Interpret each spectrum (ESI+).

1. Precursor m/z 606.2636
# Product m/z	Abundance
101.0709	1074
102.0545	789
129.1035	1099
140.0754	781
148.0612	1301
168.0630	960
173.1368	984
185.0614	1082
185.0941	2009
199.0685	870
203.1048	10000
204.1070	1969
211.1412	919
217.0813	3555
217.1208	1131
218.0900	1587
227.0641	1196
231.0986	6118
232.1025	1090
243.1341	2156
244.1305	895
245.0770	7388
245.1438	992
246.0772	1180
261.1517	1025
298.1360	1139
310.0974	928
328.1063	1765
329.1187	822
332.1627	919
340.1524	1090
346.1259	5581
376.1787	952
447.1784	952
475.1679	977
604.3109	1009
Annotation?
Likely formula C24H39N5O13 ([M+H]+, ion C24H40N5O13+). Confidence 0.94. Eluted at 147 s.
Annotated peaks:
101.0709 C4H9N2O+
102.0545 C4H8NO2+
129.1035 C6H13N2O+
185.0614 C12H9O2+
211.1412 C6H19N4O4+
217.0813 C8H13N2O5+
231.0986 C9H15N2O5+
243.1341 C11H19N2O4+
245.0770 C9H13N2O6+
340.1524 C15H22N3O6+
346.1259 C13H20N3O8+
Chance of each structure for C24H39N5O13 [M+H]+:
CCC(C)C(NC(=O)C(CCC(=O)O)NC(=O)C(CC(=O)O)NC(=O)C(CCC(=O)O)NC(=O)C(N)C(C)O)C(=O)O (in silico) 6%
CC(C)CC(NC(=O)C(CCC(=O)O)NC(=O)C(CC(=O)O)NC(=O)C(CCC(=O)O)NC(=O)C(N)C(C)O)C(=O)O (in silico) 4%
none of these 90%

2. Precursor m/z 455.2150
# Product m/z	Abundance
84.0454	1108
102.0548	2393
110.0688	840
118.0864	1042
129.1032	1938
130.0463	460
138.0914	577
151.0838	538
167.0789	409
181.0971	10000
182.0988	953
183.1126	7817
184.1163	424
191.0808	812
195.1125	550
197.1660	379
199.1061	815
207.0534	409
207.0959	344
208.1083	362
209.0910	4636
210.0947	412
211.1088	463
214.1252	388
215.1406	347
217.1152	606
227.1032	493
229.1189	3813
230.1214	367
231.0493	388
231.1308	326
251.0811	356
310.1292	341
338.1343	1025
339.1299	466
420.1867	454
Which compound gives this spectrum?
The ion is C20H31N4O8+. Confidence 0.93. Eluted at 170 s.
Annotated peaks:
84.0454 C4H6NO+
102.0548 C4H8NO2+
118.0864 C5H12NO2+
129.1032 C6H13N2O+
138.0914 C8H12NO+
181.0971 C9H13N2O2+
183.1126 C9H15N2O2+
191.0808 C10H11N2O2+
195.1125 C10H15N2O2+
199.1061 C9H15N2O3+
209.0910 C10H13N2O3+
211.1088 C10H15N2O3+
227.1032 C10H15N2O4+
229.1189 C10H17N2O4+
338.1343 C15H20N3O6+

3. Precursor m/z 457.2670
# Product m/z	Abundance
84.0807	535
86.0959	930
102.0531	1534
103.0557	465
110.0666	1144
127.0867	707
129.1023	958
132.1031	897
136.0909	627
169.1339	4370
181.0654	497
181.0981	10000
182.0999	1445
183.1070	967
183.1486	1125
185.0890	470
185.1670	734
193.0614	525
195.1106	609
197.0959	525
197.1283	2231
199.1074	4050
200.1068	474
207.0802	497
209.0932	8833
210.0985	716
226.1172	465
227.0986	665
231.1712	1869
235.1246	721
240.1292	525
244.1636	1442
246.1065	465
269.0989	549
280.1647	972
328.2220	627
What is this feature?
Likely formula C21H36N4O7 ([M+H]+, ion C21H37N4O7+). Likely class: Polypeptides. Confidence 0.96. Eluted at 179 s.
Annotated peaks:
84.0807 C5H10N+
86.0959 C5H12N+
127.0867 C6H11N2O+
129.1023 C6H13N2O+
132.1031 C6H14NO2+
169.1339 C9H17N2O+
181.0654 C13H9O+
181.0981 C9H13N2O2+
183.1070 C4H15N4O4+
183.1486 C10H19N2O+
185.1670 C10H21N2O+
193.0614 C9H9N2O3+
197.0959 C14H13O+
197.1283 C10H17N2O2+
199.1074 C9H15N2O3+
200.1068 C13H14NO+
207.0802 C15H11O+
209.0932 C10H13N2O3+
226.1172 C10H16N3O3+
227.0986 C5H15N4O6+
231.1712 C11H23N2O3+
235.1246 C16H15N2+
244.1636 C11H22N3O3+
246.1065 C9H16N3O5+
269.0989 C13H17O6+
280.1647 C14H22N3O3+
328.2220 C16H30N3O4+
Chance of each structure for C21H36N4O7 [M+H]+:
CC(C)CC(NC(=O)C(NC(=O)C1CCCN1C(=O)C(N)CCC(=O)O)C(C)C)C(=O)O (in silico) 7%
CCC(C)C(NC(=O)C(NC(=O)C1CCCN1C(=O)C(N)CCC(=O)O)C(C)C)C(=O)O (in silico) 4%
none of these 89%

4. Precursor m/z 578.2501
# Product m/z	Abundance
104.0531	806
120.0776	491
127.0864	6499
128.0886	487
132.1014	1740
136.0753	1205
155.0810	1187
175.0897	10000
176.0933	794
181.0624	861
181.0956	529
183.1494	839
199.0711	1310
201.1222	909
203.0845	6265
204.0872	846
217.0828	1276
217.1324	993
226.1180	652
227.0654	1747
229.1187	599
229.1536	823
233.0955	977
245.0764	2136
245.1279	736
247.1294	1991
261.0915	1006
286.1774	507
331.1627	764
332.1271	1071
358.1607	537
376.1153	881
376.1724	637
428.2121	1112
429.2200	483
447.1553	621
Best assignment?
Likely formula C23H39N5O10S ([M+H]+, ion C23H40N5O10S+). Confidence 0.99. Eluted at 175 s.
Annotated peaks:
104.0531 C4H10NS+
120.0776 C3H10N3O2+
127.0864 C6H11N2O+
132.1014 C6H14NO2+
136.0753 C8H10NO+
155.0810 C7H11N2O2+
175.0897 C7H15N2OS+
183.1494 C10H19N2O+
199.0711 C8H11N2O4+
201.1222 C9H17N2O3+
217.0828 C8H13N2O5+
217.1324 C13H17N2O+
226.1180 C10H16N3O3+
229.1187 C10H17N2O4+
229.1536 C11H21N2O3+
245.1279 C14H17N2O2+
247.1294 C10H19N2O5+

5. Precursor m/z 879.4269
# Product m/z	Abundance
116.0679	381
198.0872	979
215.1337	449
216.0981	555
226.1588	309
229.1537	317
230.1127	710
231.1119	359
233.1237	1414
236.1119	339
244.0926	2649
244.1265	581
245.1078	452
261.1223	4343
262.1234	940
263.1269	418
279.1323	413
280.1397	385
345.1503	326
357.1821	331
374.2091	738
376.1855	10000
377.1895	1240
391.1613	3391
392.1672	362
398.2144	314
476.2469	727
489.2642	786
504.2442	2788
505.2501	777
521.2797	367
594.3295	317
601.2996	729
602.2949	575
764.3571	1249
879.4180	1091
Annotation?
Likely formula C43H58N8O12 ([M+H]+, ion C43H59N8O12+). Confidence 0.90. Eluted at 226 s.
Annotated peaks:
198.0872 C8H12N3O3+
879.4180 precursor

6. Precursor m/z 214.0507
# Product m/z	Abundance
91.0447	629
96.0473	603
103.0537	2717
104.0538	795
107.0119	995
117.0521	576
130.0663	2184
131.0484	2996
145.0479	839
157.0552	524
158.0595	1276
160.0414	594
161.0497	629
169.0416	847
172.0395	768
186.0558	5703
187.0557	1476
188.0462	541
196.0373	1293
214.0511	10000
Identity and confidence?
Likely formula C12H7NO3 ([M+H]+, ion C12H8NO3+). Confidence 0.91. Eluted at 221 s.
Annotated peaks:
130.0663 C9H8N+ (loss of C3O3)
131.0484 C9H7O+ (loss of C3HNO2)
158.0595 C10H8NO+ (loss of C2O2)
172.0395 C10H6NO2+ (loss of C2H2O)
186.0558 C11H8NO2+ (loss of CO)
214.0511 precursor
Chance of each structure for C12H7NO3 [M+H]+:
Resorufin, O=c1ccc2nc3ccc(O)cc3oc-2c1 32%
none of these 68%

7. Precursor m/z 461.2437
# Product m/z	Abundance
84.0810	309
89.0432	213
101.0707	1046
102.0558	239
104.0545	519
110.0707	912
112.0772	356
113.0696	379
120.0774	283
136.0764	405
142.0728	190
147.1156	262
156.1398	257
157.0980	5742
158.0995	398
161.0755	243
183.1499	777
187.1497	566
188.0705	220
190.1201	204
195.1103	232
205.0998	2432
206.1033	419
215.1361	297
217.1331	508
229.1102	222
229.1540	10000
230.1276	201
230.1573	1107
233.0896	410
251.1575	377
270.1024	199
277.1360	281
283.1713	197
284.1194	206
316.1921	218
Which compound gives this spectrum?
The ion is C20H37N4O6S+. Likely class: Carboxylic acids and derivatives. Confidence 0.99. Eluted at 187 s.
Annotated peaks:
101.0707 C4H9N2O+
104.0545 C4H10NS+
110.0707 C5H8N3+
136.0764 C8H10NO+
157.0980 C7H13N2O2+
183.1499 C10H19N2O+
217.1331 C13H17N2O+
229.1540 C11H21N2O3+

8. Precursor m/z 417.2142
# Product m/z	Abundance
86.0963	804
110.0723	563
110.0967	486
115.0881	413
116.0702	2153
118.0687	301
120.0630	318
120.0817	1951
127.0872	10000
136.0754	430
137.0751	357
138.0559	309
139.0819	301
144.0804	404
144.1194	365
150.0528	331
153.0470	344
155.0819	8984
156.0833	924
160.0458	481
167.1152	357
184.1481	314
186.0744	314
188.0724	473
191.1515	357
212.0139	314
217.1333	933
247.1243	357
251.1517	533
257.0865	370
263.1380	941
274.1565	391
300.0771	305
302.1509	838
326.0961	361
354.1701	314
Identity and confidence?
Likely formula C21H28N4O5 ([M+H]+, ion C21H29N4O5+). Likely class: Polypeptides. Confidence 0.95. Eluted at 193 s.
Annotated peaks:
86.0963 C5H12N+
110.0723 C5H8N3+
110.0967 C7H12N+
115.0881 C5H11N2O+
116.0702 C5H10NO2+
120.0817 C8H10N+
127.0872 C6H11N2O+
136.0754 C8H10NO+
144.0804 C10H10N+
155.0819 C7H11N2O2+
188.0724 C11H10NO2+
217.1333 C13H17N2O+
302.1509 C16H20N3O3+
Chance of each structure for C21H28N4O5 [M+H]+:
NCC(=O)N1CCCC1C(=O)NC(Cc1ccccc1)C(=O)N1CCCC1C(=O)O (in silico) 18%
none of these 82%

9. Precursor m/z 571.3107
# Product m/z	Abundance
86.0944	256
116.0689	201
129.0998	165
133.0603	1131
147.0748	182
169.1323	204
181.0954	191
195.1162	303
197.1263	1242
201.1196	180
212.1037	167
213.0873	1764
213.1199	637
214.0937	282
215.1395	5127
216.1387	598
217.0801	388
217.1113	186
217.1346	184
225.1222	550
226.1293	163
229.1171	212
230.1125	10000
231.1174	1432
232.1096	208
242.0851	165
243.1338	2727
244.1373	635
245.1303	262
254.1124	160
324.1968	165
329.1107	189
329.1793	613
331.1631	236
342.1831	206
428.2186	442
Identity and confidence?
Likely formula C25H42N6O9 ([M+H]+, ion C25H43N6O9+). Likely class: Polypeptides. Confidence 0.97. Eluted at 151 s.
Annotated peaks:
133.0603 C4H9N2O3+
213.1199 C5H17N4O5+
215.1395 C10H19N2O3+
216.1387 C14H18NO+
225.1222 C11H17N2O3+
230.1125 C9H16N3O4+
Chance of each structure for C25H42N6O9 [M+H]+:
CCC(C)C(NC(=O)C(N)CCC(=O)O)C(=O)NC(C(=O)N1CCCC1C(=O)NC(CC(N)=O)C(=O)O)C(C)C 49%
none of these 51%

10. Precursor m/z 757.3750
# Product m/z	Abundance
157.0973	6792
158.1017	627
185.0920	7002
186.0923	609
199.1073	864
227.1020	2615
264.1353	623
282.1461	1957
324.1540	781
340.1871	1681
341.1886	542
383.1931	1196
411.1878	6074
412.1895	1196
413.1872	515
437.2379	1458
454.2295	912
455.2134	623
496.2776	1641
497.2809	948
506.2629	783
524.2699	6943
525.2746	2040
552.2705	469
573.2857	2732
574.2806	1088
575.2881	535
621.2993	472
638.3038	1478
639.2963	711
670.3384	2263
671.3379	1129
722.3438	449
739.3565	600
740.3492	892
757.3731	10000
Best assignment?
Likely formula C32H52N8O13 ([M+H]+, ion C32H53N8O13+). Likely class: Polypeptides. Confidence 0.96. Eluted at 159 s.
Annotated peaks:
157.0973 C7H13N2O2+
185.0920 C8H13N2O3+
670.3384 C29H48N7O11+ (loss of C3H5NO2)
671.3379 C28H47N8O11+ (loss of C4H6O2)
722.3438 C32H48N7O12+ (loss of H2O + NH3)
739.3565 C32H51N8O12+ (loss of H2O)
740.3492 C32H50N7O13+ (loss of NH3)
757.3731 precursor

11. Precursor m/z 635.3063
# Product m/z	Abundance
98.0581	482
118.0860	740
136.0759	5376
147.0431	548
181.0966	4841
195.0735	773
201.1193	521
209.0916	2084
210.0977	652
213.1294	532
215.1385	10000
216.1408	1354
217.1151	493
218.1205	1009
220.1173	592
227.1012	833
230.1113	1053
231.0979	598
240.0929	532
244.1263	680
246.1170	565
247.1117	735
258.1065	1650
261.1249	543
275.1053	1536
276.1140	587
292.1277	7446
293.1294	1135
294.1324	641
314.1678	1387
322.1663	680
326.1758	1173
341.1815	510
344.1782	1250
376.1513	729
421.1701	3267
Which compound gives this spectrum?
Likely formula C29H42N6O10 ([M+H]+, ion C29H43N6O10+). Likely class: Carboxylic acids and derivatives. Confidence 0.94. Eluted at 160 s.
Annotated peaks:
118.0860 C5H12NO2+
136.0759 C8H10NO+
181.0966 C9H13N2O2+
195.0735 C4H11N4O5+
209.0916 C10H13N2O3+
215.1385 C10H19N2O3+
240.0929 C5H14N5O6+
246.1170 C8H16N5O4+
247.1117 C18H15O+
326.1758 C20H24NO3+
376.1513 C18H22N3O6+
Chance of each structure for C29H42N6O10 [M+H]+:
CC(C)C(NC(=O)C1CCCN1C(=O)C(CCC(=O)O)NC(=O)C(CCC(N)=O)NC(=O)C(N)Cc1ccc(O)cc1)C(=O)O (in silico) 23%
none of these 77%

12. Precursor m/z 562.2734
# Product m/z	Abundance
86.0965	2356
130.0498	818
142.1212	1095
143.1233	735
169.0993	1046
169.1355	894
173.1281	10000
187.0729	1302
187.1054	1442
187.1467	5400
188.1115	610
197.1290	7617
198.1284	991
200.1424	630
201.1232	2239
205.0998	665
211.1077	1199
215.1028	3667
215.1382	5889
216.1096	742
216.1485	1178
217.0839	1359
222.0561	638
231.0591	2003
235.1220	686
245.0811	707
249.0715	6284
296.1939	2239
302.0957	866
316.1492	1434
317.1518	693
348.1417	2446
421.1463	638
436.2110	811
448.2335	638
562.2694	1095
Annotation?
Likely formula C23H39N5O11 ([M+H]+, ion C23H40N5O11+). Confidence 0.94. Eluted at 145 s.
Annotated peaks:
86.0965 C5H12N+
130.0498 C5H8NO3+
169.0993 C13H13+
169.1355 C9H17N2O+
173.1281 C8H17N2O2+
187.0729 C7H11N2O4+
187.1467 C14H19+
197.1290 C10H17N2O2+
198.1284 C14H16N+
200.1424 C14H18N+
201.1232 C9H17N2O3+
205.0998 C16H13+
211.1077 C10H15N2O3+
215.1028 C9H15N2O4+
215.1382 C10H19N2O3+
216.1096 C7H14N5O3+
216.1485 C13H18N3+
222.0561 C14H8NO2+
235.1220 C16H15N2+
348.1417 C13H22N3O8+
436.2110 C21H30N3O7+
448.2335 C19H34N3O9+
562.2694 precursor

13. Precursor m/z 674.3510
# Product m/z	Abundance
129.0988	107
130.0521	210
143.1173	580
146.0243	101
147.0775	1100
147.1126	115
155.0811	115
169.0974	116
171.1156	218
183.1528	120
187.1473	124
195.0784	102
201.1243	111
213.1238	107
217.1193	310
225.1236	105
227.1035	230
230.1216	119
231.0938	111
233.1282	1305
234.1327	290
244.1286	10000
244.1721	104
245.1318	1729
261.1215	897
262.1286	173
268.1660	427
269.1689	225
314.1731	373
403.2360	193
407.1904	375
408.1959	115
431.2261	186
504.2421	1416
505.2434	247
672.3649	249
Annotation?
Likely formula C32H47N7O9 ([M+H]+, ion C32H48N7O9+). Confidence 0.97. Eluted at 162 s.
Annotated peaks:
143.1173 C7H15N2O+
147.0775 C5H11N2O3+
233.1282 C13H17N2O2+
268.1660 C13H22N3O3+
Chance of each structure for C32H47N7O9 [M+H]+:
CC(N)C(=O)NC(C(=O)N1CCCC1C(=O)NC(Cc1ccc(O)cc1)C(=O)N1CCCC1C(=O)NC(CCC(N)=O)C(=O)O)C(C)C 51%
none of these 49%

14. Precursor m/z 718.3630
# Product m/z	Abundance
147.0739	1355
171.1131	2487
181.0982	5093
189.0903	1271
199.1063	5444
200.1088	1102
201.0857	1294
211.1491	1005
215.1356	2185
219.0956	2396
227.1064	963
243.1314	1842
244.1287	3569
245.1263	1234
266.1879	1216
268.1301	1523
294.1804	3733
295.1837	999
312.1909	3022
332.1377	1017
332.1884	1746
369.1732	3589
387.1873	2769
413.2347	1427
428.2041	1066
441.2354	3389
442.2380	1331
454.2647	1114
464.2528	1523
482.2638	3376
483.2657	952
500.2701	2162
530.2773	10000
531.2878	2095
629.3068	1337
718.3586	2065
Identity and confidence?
Likely formula C30H51N7O13 ([M+H]+, ion C30H52N7O13+). Likely class: Polypeptides. Confidence 0.93. Eluted at 170 s.
Annotated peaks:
171.1131 C8H15N2O2+
181.0982 C9H13N2O2+
201.0857 C8H13N2O4+
428.2041 C19H30N3O8+
718.3586 precursor

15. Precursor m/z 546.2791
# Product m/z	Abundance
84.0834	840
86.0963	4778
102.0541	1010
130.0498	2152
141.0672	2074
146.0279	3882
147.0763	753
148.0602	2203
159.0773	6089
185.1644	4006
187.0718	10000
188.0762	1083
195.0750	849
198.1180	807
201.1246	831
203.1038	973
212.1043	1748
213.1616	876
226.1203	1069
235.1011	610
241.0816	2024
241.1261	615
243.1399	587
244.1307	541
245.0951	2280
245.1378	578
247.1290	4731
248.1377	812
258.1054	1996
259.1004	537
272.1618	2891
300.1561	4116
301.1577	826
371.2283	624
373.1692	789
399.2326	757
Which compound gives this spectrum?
Likely formula C23H39N5O10 ([M+H]+, ion C23H40N5O10+). Confidence 0.95. Eluted at 145 s.
Annotated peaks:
86.0963 C5H12N+
102.0541 C4H8NO2+
130.0498 C5H8NO3+
141.0672 C6H9N2O2+
147.0763 C5H11N2O3+
159.0773 C6H11N2O3+
185.1644 C10H21N2O+
187.0718 C7H11N2O4+
201.1246 C9H17N2O3+
203.1038 C8H15N2O4+
235.1011 C7H15N4O5+
241.0816 C10H13N2O5+
241.1261 C9H21O7+
243.1399 C16H19O2+
247.1290 C10H19N2O5+
399.2326 C16H35N2O9+

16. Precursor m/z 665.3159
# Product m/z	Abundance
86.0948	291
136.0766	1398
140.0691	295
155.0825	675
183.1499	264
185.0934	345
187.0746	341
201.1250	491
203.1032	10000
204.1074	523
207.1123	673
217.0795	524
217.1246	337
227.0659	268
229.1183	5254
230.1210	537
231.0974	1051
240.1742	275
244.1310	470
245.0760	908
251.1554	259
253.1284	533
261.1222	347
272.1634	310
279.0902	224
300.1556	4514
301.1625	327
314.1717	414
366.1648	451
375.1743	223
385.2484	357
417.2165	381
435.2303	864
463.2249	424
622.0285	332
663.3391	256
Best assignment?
Likely formula C30H44N6O11 ([M+H]+, ion C30H45N6O11+). Likely class: Polypeptides. Confidence 0.94. Eluted at 165 s.
Annotated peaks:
136.0766 C8H10NO+
155.0825 C7H11N2O2+
207.1123 C11H15N2O2+
300.1556 C13H22N3O5+
Chance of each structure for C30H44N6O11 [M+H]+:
CC(C)CC(N)C(=O)NC(CC(=O)O)C(=O)NC(C)C(=O)NC(Cc1ccc(O)cc1)C(=O)N1CCCC1C(=O)NC(CO)C(=O)O (in silico) 10%
none of these 90%

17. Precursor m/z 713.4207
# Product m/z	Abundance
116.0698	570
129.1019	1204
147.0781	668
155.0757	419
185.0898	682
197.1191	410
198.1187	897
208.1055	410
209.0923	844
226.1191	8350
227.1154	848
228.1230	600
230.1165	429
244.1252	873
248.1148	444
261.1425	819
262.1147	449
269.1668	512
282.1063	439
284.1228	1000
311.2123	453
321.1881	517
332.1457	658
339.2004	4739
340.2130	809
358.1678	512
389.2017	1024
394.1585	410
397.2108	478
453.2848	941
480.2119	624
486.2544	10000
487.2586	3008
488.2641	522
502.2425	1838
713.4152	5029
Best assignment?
The ion is C32H57N8O10+. Likely class: Carboxylic acids and derivatives. Confidence 0.98. Eluted at 162 s.
Annotated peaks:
116.0698 C5H10NO2+
129.1019 C6H13N2O+
147.0781 C5H11N2O3+
197.1191 C11H17O3+
209.0923 C10H13N2O3+
226.1191 C10H16N3O3+
244.1252 C5H18N5O6+
262.1147 C8H16N5O5+
480.2119 C21H30N5O8+
502.2425 C22H36N3O10+
713.4152 precursor

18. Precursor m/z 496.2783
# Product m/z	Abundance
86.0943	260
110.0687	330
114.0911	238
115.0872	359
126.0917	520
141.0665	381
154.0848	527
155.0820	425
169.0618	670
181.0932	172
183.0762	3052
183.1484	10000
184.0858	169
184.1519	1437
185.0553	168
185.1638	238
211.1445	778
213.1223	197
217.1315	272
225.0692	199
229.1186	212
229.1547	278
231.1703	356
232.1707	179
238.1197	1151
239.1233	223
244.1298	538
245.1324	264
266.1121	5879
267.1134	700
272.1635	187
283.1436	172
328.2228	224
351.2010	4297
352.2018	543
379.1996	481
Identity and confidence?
Likely formula C23H37N5O7 ([M+H]+, ion C23H38N5O7+). Likely class: Polypeptides. Confidence 0.97. Eluted at 197 s.
Annotated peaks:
126.0917 C7H12NO+
155.0820 C7H11N2O2+
169.0618 C7H9N2O3+
183.0762 C8H11N2O3+
183.1484 C10H19N2O+
211.1445 C11H19N2O2+
238.1197 C11H16N3O3+
244.1298 C10H18N3O4+
351.2010 C17H27N4O4+
379.1996 C18H27N4O5+
Chance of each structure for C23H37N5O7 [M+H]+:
CCC(C)C(NC(=O)C1CCCN1C(=O)CNC(=O)C1CCC(=O)N1)C(=O)NC(C(=O)O)C(C)C (in silico) 15%
CC(C)CC(NC(=O)C1CCCN1C(=O)CNC(=O)C1CCC(=O)N1)C(=O)NC(C(=O)O)C(C)C (in silico) 4%
none of these 81%

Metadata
Mass spectrometer: maXis
Treatment: Cholic acid
Time: 24 h
Setting: bioreactor
Study: Bile Acid Bioreactor Samples
